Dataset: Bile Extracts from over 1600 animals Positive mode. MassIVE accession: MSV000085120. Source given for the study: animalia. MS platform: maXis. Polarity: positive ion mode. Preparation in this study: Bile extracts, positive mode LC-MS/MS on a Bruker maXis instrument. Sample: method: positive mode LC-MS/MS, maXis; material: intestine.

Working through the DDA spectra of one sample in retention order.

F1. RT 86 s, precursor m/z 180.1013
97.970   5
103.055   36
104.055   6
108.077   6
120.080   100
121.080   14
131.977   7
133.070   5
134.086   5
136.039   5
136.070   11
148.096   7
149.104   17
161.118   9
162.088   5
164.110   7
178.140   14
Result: C10H14NO2+; most likely C10H13NO2 as [M+H]+. No structure assigned.
Peaks:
136.039 = C7H6NO2+ (C3H8 lost)
120.080 = C8H10N+ (C2H4O2 lost)
103.055 = C8H7+ (C2H7NO2 lost)

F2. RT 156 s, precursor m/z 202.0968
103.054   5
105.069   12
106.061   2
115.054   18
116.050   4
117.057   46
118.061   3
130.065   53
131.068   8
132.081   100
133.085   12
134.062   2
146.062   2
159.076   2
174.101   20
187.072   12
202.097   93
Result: The ion is C11H12N3O+.
Peaks:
202.097 = C11H12N3O+ precursor
174.101 = C10H12N3+ (CO lost)
132.081 = C9H10N+ (C2H2N2O lost)
130.065 = C9H8N+ (C2H4N2O lost)
116.050 = C8H6N+ (C3H6N2O lost)
115.054 = C9H7+ (C2H5N3O lost)
105.069 = C8H9+ (C3H3N3O lost)
103.054 = C8H7+ (C3H5N3O lost)

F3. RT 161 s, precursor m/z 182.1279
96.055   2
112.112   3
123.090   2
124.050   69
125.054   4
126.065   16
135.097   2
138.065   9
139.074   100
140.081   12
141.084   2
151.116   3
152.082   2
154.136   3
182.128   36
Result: C9H16N3O+; most likely C9H15N3O as [M+H]+. No structure assigned.
Peaks:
182.128 = C9H16N3O+ precursor
140.081 = C6H10N3O+ (C3H6 lost)
138.065 = C6H8N3O+ (C3H8 lost)
126.065 = C5H8N3O+ (C4H8 lost)
124.050 = C5H6N3O+ (C4H10 lost)

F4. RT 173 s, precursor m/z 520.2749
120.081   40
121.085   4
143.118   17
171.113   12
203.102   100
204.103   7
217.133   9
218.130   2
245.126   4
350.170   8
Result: C25H38N5O7+; most likely C25H37N5O7 as [M+H]+. No structure assigned.
Peaks:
350.170 = C17H24N3O5+
217.133 = C13H17N2O+
203.102 = C8H15N2O4+
171.113 = C8H15N2O2+
143.118 = C7H15N2O+
120.081 = C8H10N+

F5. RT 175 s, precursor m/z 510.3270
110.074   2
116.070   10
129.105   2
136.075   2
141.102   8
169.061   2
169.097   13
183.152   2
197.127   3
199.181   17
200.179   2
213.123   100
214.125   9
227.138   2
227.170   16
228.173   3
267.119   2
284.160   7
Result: C25H44N5O6+; most likely C25H43N5O6 as [M+H]+. No structure assigned.
Peaks:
284.160 = C13H22N3O4+
213.123 = C10H17N2O3+
199.181 = C11H23N2O+
169.097 = C8H13N2O2+
141.102 = C7H13N2O+
116.070 = C5H10NO2+
